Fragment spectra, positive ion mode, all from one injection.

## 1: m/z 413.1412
Abundant: 136.0622 / 162.0417 [C6H4N5O+] | Less abundant: 281.0984 / 137.0631 / 120.0677
What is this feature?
Neutral formula C15H20N6O8 ([M+H]+); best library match N6-Threonylcarbamoyladenosine, SMILES c12ncn(C3OC(CO)C(O)C3O)c1ncnc2NC(=O)NC(C(=O)O)C(C)O. It comes off at 158 s.

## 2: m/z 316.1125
Abundant: 168.0482 [C8H10NOS+] / 149.0713 [C8H9N2O+] / 136.0760 [C8H10NO+] / 137.0833 | Less abundant: 120.0811 / 316.1120 [C16H18N3O2S+ precursor] / 283.1330 / 108.0816 [C7H10N+] / 154.0880 / 268.1076 [C15H14N3O2+]
Identity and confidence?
[M+H]+ of C16H17N3O2S. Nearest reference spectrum Omeprazole 4-desmethylthioether, COc1ccc2[nH]c(SCc3ncc(C)c(O)c3C)nc2c1; the fit is partial, so an isomer is as likely. Compound class: Organoheterocyclic compounds / Benzimidazoles. It comes off at 222 s.

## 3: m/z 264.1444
Abundant: 200.1282 [C10H18NO3+] / 182.1176 [C10H16NO2+] / 152.0566 [C4H10NO5+] | Less abundant: 131.0574 / 228.1230 [C11H18NO4+] / 87.0318 / 85.0295 [C4H5O2+] / 128.1074 [C7H14NO+] / 86.0973 [C5H12N+] / 135.0306 [C4H7O5+]
Identity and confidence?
C11H22NO6+; most likely C11H21NO6 as [M+H]+. No structure assigned. (p = 0.95). It comes off at 25 s.
Possible structures for C11H21NO6 [M+H]+ (probability): CC(C)CC(NCC(=O)C(O)C(O)CO)C(=O)O (0.19); CC(C)CC(NCC1(O)OCC(O)C1O)C(=O)O (in silico) (0.16); other (0.65)

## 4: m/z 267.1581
Abundant: 267.1579 [C15H23O4+ precursor] | Less abundant: 249.1478 [C15H21O3+] | Low abundance: 187.0766 [C12H11O2+] / 131.0856 [C10H11+] / 123.0812 / 179.1065 [C11H15O2+] / 129.0709 [C10H9+] / 265.1380 / 250.1554 / 79.0551 [C6H7+]
Which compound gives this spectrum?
Ion formula probably C15H23O4+. (p = 0.80). It comes off at 230 s.

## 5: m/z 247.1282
Abundant: 86.0965 [C5H12N+] / 141.1022 [C7H13N2O+] / 113.1077 [C6H13N2+] / 110.0240 [C5H4NO2+] / 88.0398 [C3H6NO2+] / 116.0701 [C5H10NO2+] / 132.1022 [C6H14NO2+] / 166.0869 [C9H12NO2+] | Less abundant: 156.1027 [C8H14NO2+] / 201.1230 [C9H17N2O3+]
Identity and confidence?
C10H18N2O5, [M+H]+: aspartylleucine or an isomer (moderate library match). CC(C)CC(NC(=O)C(N)CC(=O)O)C(=O)O. It comes off at 39 s.

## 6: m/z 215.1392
Abundant: 70.0659 [C4H8N+] / 72.0814 [C4H10N+] / 116.0710 [C5H10NO2+] | Less abundant: 112.0754 [C6H10NO+] | Low abundance: 137.0826
What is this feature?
Composition C10H19N2O3+; not identified further. Likely class: Carboxylic acids and derivatives. (p = 1.00). It comes off at 25 s.

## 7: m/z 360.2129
Abundant: 215.1396 [C10H19N2O3+] / 197.1280 [C10H17N2O2+] / 86.0967 [C5H12N+] / 102.0562 [C4H8NO2+] / 116.0711 [C5H10NO2+] | Less abundant: 129.0650 [C5H9N2O2+] / 84.0449 [C4H6NO+] / 170.1168 [C9H16NO2+] / 216.1421 / 72.0815 [C4H10N+]
What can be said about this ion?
C16H30N3O6+; most likely C16H29N3O6 as [M+H]+. No structure assigned. (p = 0.97). It comes off at 141 s.
Possible structures for C16H29N3O6 [M+H]+ (probability): Glu-Ile-Val, CCC(C)C(NC(=O)C(N)CCC(=O)O)C(=O)NC(C(=O)O)C(C)C (0.06); Glu-Leu-Val, CC(C)CC(NC(=O)C(N)CCC(=O)O)C(=O)NC(C(=O)O)C(C)C (0.06); other (0.88)

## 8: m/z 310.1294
Abundant: 120.0810 [C8H10N+] / 132.0812 [C9H10N+] / 136.0744 / 264.1248 [C14H18NO4+] / 166.0852 [C9H12NO2+] / 111.0438 [C6H7O2+] / 292.1181 [C15H18NO5+] / 84.0457 [C4H6NO+] | Less abundant: 165.0547 [C9H9O3+] / 246.1116 [C14H16NO3+]
Annotation?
Composition C15H20NO6+; not identified further. (p = 0.99). It comes off at 32 s.
Possible structures for C15H21NO7 [M+H-H2O]+ (probability): O=CC(NC(Cc1ccccc1)C(=O)O)C(O)C(O)C(O)CO (0.27); other (0.73)

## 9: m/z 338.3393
Abundant: 83.0852 [C6H11+] / 97.1003 [C7H13+] / 135.1163 [C10H15+] / 121.1005 [C9H13+] / 95.0855 [C7H11+] / 109.0999 [C8H13+] / 338.3374 / 149.1310 / 209.0768 / 111.0791
What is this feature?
C22H43NO, [M+H]+: FA 22:1 amide or an isomer (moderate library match). Double-bond position and branching are not determined. Compound class: fatty acid amide. It comes off at 577 s.

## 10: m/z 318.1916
Abundant: 85.0289 [C4H5O2+] / 157.0861 [C8H13O3+] / 318.1914 [C15H28NO6+ precursor] / 139.0756 [C8H11O2+] / 111.0799 [C7H11O+] / 83.0856 [C6H11+] | Less abundant: 259.1176 [C12H19O6+] / 120.0805 [C8H10N+] / 175.0961 [C8H15O4+] / 241.1082 [C12H17O5+]
Which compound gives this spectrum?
Level 3: CAR 8:1;O2 | C15H27NO6 | [M+H]+. The places of the oxygens and of any double bond are not determined. It comes off at 181 s.

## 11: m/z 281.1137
Abundant: 120.0810 [C8H10N+] | Less abundant: 200.0703 [C12H10NO2+] / 175.0874 [C10H11N2O+] / 166.0859 [C9H12NO2+] / 172.0762 [C11H10NO+] / 130.0653 [C9H8N+] / 103.0551 [C8H7+] / 91.0551 [C7H7+] / 121.0840 / 182.0585
What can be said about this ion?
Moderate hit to Asp-Phe, NC(CC(=O)O)C(=O)NC(Cc1ccccc1)C(=O)O; C13H16N2O5 as [M+H]+. The formula is firmer than the structure. It comes off at 61 s.

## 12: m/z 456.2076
Abundant: 258.1329 [C12H20NO5+] / 276.1435 [C12H22NO6+] / 230.1392 [C11H20NO4+] / 171.0289 [C7H7O5+] / 203.0565 [C8H11O6+] / 213.0400 [C9H9O6+] | Less abundant: 267.0148 / 212.1283 [C11H18NO3+] / 161.0435 [C6H9O5+] / 166.0857 [C9H12NO2+]
Identity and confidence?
C18H34NO12+; most likely C18H33NO12 as [M+H]+. No structure assigned. (p = 0.91). It comes off at 27 s.
Possible structures for C18H33NO12 [M+H]+ (probability): CC(C)CC(NCC1(O)OCC(O)C(OC2OC(CO)C(O)C(O)C2O)C1O)C(=O)O (0.10); other (0.90)

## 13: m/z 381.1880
Abundant: 209.0790 [C9H14NaO4+] / 193.0843 [C9H14NaO3+] / 381.1883 [C18H30NaO7+ precursor] / 123.0421 / 379.1673 / 181.0820 / 223.0961 / 179.1059 / 235.1314 [C12H20NaO3+] / 137.0583 [C6H10NaO2+]
Best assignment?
C18H30NaO7+; most likely C18H30O7 as [M+Na]+. No structure assigned. (p = 0.92). It comes off at 782 s.

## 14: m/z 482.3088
Abundant: 335.2350 [C24H31O+] / 410.2643 / 253.1546 / 317.2253 [C24H29+] / 358.1500 / 209.1307 / 359.1589 / 336.2377 / 199.1464 / 227.1425 [C16H19O+]
What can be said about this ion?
C26H44NO7+; most likely C26H43NO7 as [M+H]+. No structure assigned. Likely class: Steroids and steroid derivatives. (p = 0.92). It comes off at 294 s.
Possible structures for C26H43NO7 [M+H]+ (probability): CC(CCC(=O)NCC(=O)O)C1CCC2C3C(O)CC4C(O)C(O)CCC4(C)C3CC(O)C12C (0.06); CC(CCC(=O)NCC(=O)O)C1CCC2C3C(O)C(O)C4CC(O)CCC4(C)C3CC(O)C12C (in silico) (0.05); CC(CCC(=O)NCC(=O)O)C1CCC2C3C(O)CC4CC(O)CC(O)C4(C)C3CC(O)C12C (in silico) (0.03); other (0.86)

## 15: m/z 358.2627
Abundant: 95.0869 [C7H11+] / 358.2625 [C19H36NO5+ precursor] / 137.1339 [C10H17+] / 155.1449 [C10H19O+] / 81.0713 [C6H9+] | Less abundant: 144.1039 / 85.0297 [C4H5O2+] / 145.0512 [C6H9O4+] / 96.0911 / 67.0562
Annotation?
Composition C19H36NO5+; not identified further. (p = 1.00). It comes off at 313 s.

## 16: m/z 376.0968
Abundant: 165.0654 [C8H9N2O2+] / 212.0378 [C9H10NO3S+] / 196.0298 / 376.0977 [C17H18N3O5S+ precursor] / 181.0064 [C7H5N2O2S+] | Less abundant: 181.0746 / 150.0513 [C3H8N3O4+] / 343.1170 / 328.0923 [C16H14N3O5+] / 107.0734
What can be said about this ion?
C17H18N3O5S+; most likely C17H17N3O5S as [M+H]+. No structure assigned. (p = 0.92). It comes off at 181 s.

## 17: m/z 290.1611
Abundant: 85.0285 [C4H5O2+] / 111.0437 [C6H7O2+] / 101.0588 [C5H9O2+] / 129.0538 [C6H9O3+] / 86.0971 [C5H12N+] / 213.0730 | Less abundant: 143.1181 / 173.1283 / 123.0810 / 290.1595 [C13H24NO6+ precursor]
Annotation?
Level 3: CAR 6:1;O2 | C13H23NO6 | [M+H]+. It comes off at 37 s.

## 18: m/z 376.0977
Abundant: 149.0706 [C8H9N2O+ (piece *c1nc2ccc(OC)cc2[nH]1)] / 228.0323 [C9H10NO4S+ (piece *S(=O)Cc1ncc(C(=O)O)c(OC)c1C)] / 210.0222 [C9H8NO3S+] / 120.0812 [C8H10N+] | Less abundant: 179.0284 [C8H7N2OS+] / 107.0715 [C4H11O3+] / 86.0988 / 139.0629 / 198.0770 [C9H12NO4+] / 197.1280
Annotation?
[M+H]+ of C17H17N3O5S: COc1ccc2nc(S(=O)Cc3ncc(C(=O)O)c(OC)c3C)[nH]c2c1. Likely class: Benzimidazoles. (p = 1.00). It comes off at 221 s.
Possible structures for C17H17N3O5S [M+H]+ (probability): COc1ccc2nc(S(=O)Cc3ncc(C(=O)O)c(OC)c3C)[nH]c2c1 (1.00); other (0.00)

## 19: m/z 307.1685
Abundant: 164.0716 [C9H10NO2+] / 136.0767 [C8H10NO+] / 138.0920 [C8H12NO+] | Less abundant: 137.0801 / 152.0721 [C8H10NO2+] / 122.0608 [C7H8NO+] / 124.0759 [C7H10NO+] / 165.0748 | Low abundance: 126.0912 [C7H12NO+] / 182.0824 [C9H12NO3+]
Best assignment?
Composition C16H23N2O4+; not identified further. (p = 0.99). It comes off at 236 s.

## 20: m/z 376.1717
Abundant: 102.0555 [C4H8NO2+] / 201.1229 [C9H17N2O3+] / 167.0811 [C8H11N2O2+] / 84.0449 [C4H6NO+] / 183.1122 [C9H15N2O2+] / 231.0980 [C9H15N2O5+] / 86.0970 [C5H12N+] / 215.1382 [C10H19N2O3+] / 229.1183 [C10H17N2O4+] / 216.1241 [C10H18NO4+]
Best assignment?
C15H26N3O8+; most likely C15H25N3O8 as [M+H]+. No structure assigned. (p = 0.91). It comes off at 34 s.

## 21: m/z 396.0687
Abundant: 182.0638 [C9H12NOS+] / 136.0756 [C8H10NO+] / 120.0806 [C8H10N+] / 316.1127 [C16H18N3O2S+] / 150.0914 [C9H12NO+] / 114.0914 [C6H12NO+] / 135.0558 [C7H7N2O+] / 128.1073 | Less abundant: 151.0987 / 283.1306
What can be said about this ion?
C16H18N3O5S2+; most likely C16H17N3O5S2 as [M+H]+. No structure assigned. (p = 0.92). It comes off at 213 s.
Possible structures for C16H17N3O5S2 [M+H]+ (probability): COc1c(C)cnc(CSc2nc3ccc(OS(=O)(=O)O)cc3[nH]2)c1C (in silico) (0.22); other (0.78)

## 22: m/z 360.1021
Abundant: 149.0712 [C8H9N2O+ (piece *c1nc2cc(OC)ccc2[nH]1)] / 212.0380 [C9H10NO3S+ (piece *SCc1ncc(C(=O)O)c(OC)c1C)] | Less abundant: 150.0554 [C8H8NO2+] / 360.1017 [C17H18N3O4S+ precursor] / 327.1216 / 180.0351 / 134.0477 / 180.0657 [C9H10NO3+ (piece *Cc1ncc(C(=O)O)c(OC)c1C)] / 181.0738 / 180.0122
What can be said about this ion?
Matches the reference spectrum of Omeprazole sulfide 5-carboxylic acid. Formula C17H17N3O4S, ion [M+H]+, structure COc1ccc2[nH]c(SCc3ncc(C(=O)O)c(OC)c3C)nc2c1. It comes off at 217 s.

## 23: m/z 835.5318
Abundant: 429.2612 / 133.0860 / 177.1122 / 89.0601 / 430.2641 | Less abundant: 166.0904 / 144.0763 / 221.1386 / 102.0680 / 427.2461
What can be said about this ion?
Composition C48H76NaO10+; not identified further. Likely class: Steroids and steroid derivatives. (p = 0.95). It comes off at 326 s.

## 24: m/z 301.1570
Abundant: 180.1027 [C10H14NO2+] / 122.0611 [C7H8NO+] | Less abundant: 120.0820 [C8H10N+] / 138.0922 [C8H12NO+] / 134.0965 [C9H12N+] / 94.0658 [C6H8N+] / 121.0906 / 299.1606 / 181.1068 / 284.1399
What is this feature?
Composition C17H21N2O3+; not identified further. (p = 0.98). It comes off at 235 s.

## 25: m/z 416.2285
Abundant: 216.1233 [C10H18NO4+] / 202.1072 [C9H16NO4+] / 159.0658 [C7H11O4+] / 416.2295 [C20H34NO8+ precursor] / 123.1173 [C9H15+] | Less abundant: 145.0491 [C6H9O4+] / 115.0395 [C5H7O3+] / 217.1241 / 102.0910 [C5H12NO+] / 99.0444 [C5H7O2+]
What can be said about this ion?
C20H34NO8+; most likely C20H33NO8 as [M+H]+. No structure assigned. (p = 0.95). It comes off at 208 s.
Possible structures for C20H33NO8 [M+H]+ (probability): COC(=O)CCC(=O)OCCN1C(C)(C)CC(OC(=O)CCC(=O)O)CC1(C)C (in silico) (0.17); other (0.83)

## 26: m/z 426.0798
Abundant: 328.1127 [C17H18N3O2S+] / 179.0279 [C8H7N2OS+] / 161.0712 [C9H9N2O+] / 295.1317 [C14H19N2O5+] / 180.0476 [C9H10NOS+] | Less abundant: 329.1148 / 280.1099 / 294.1249 [C14H20N3O2S+] / 198.0587 [C9H12NO2S+] / 149.0718 [C8H9N2O+]
What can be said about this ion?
C17H20N3O6S2+; most likely C17H19N3O6S2 as [M+H]+. No structure assigned. Likely class: Benzimidazoles. (p = 0.94). It comes off at 225 s.

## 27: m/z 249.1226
Abundant: 144.0815 [C10H10N+] / 168.0811 [C12H10N+] / 172.0765 [C11H10NO+] / 158.0959 [C11H12N+] / 196.0777 [C13H10NO+] | Less abundant: 214.0860 [C13H12NO2+] / 169.0867 / 143.0733 / 154.0657 [C11H8N+] / 232.0995 [C13H14NO3+]
What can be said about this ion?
C13H17N2O3+; most likely C13H16N2O3 as [M+H]+. No structure assigned. (p = 0.82). It comes off at 76 s.
Possible structures for C13H16N2O3 [M+H]+ (probability): 2-amino-3-[2-(2-hydroxyethyl)-1H-indol-3-yl]propanoic acid, NC(Cc1c(CCO)[nH]c2ccccc12)C(=O)O (0.26); NC(CC12COCC1Nc1ccccc12)C(=O)O (0.06); NC(CC12CCOC1Nc1ccccc12)C(=O)O (0.04); NC(CC12OCCC1Nc1ccccc12)C(=O)O (0.04); other (0.60)

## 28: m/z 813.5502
Abundant: 353.2482 [C24H33O2+] / 389.2685 [C24H37O4+] / 371.2582 [C24H35O3+] / 407.2788 [C24H39O5+] / 354.2520 | Less abundant: 133.0862 / 390.2716 / 177.1122 / 89.0601 / 335.2375 [C24H31O+]
Best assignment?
Composition C48H77O10+; not identified further. (p = 1.00). It comes off at 326 s.

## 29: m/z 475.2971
Abundant: 229.1573 / 120.0822 [C8H10N+] | Less abundant: 219.1518 / 230.1608 / 70.0670 | Low abundance: 267.1242 [C14H19O5+]
What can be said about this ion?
C25H39N4O5+; most likely C25H38N4O5 as [M+H]+. No structure assigned. (p = 0.99). It comes off at 253 s.
Possible structures for C25H38N4O5 [M+H]+ (probability): CCC(C)C(NC(=O)C1CCCN1C(=O)C(Cc1ccccc1)NC(=O)C(N)C(C)C)C(=O)O (in silico) (0.12); CC(C)CC(NC(=O)C1CCCN1C(=O)C(Cc1ccccc1)NC(=O)C(N)C(C)C)C(=O)O (in silico) (0.05); other (0.83)

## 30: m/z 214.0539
Abundant: 196.0432 [C9H10NO2S+] / 164.0160 [C8H6NOS+] / 197.0504 | Less abundant: 166.0861 [C9H12NO2+] / 180.0130 [C8H6NO2S+] / 182.0277 [C8H8NO2S+] / 181.0201 / 152.0168 [C7H6NOS+] / 178.0352 / 166.0349
Which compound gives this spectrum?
Composition C9H12NO3S+; not identified further. May be an in-source fragment. (p = 0.98). It comes off at 222 s.

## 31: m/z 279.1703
Abundant: 120.0813 [C8H10N+] | Less abundant: 137.0957 / 121.0831 / 119.0866 / 86.0971 [C5H12N+] / 105.0346 / 103.0544 [C8H7+] | Low abundance: 123.0824 / 93.0696 [C7H9+] / 91.0556
Annotation?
Level 3: C15H22N2O3 | [M+H]+ | Phenylalanylisoleucine or isomer | CCC(C)C(NC(=O)C(N)Cc1ccccc1)C(=O)O The spectrum does not separate it from H-Phe-Leu-OH (CC(C)CC(NC(=O)C(N)Cc1ccccc1)C(=O)O). It comes off at 212 s.

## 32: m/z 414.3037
Abundant: 339.2697 [C24H35O+] / 161.1333 [C12H17+] / 159.1172 [C12H15+] / 147.1180 [C11H15+] / 321.2590 [C24H33+] / 414.3023 [C26H40NO3+ precursor] / 121.1018 [C9H13+] / 158.0829 [C7H12NO3+] / 175.1503 / 215.1796 [C16H23+]
What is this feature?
Composition C26H40NO3+; not identified further. Likely class: Steroids and steroid derivatives. (p = 1.00). It comes off at 287 s.

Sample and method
Source: Homo sapiens
MS platform: maXis
Sample: material: feces (swab extract); extract: 90% ethanol, resuspended in 50% methanol; method: C18 RP-UHPLC, positive ESI, Bruker maXis Impact HD
Dataset: feeding study
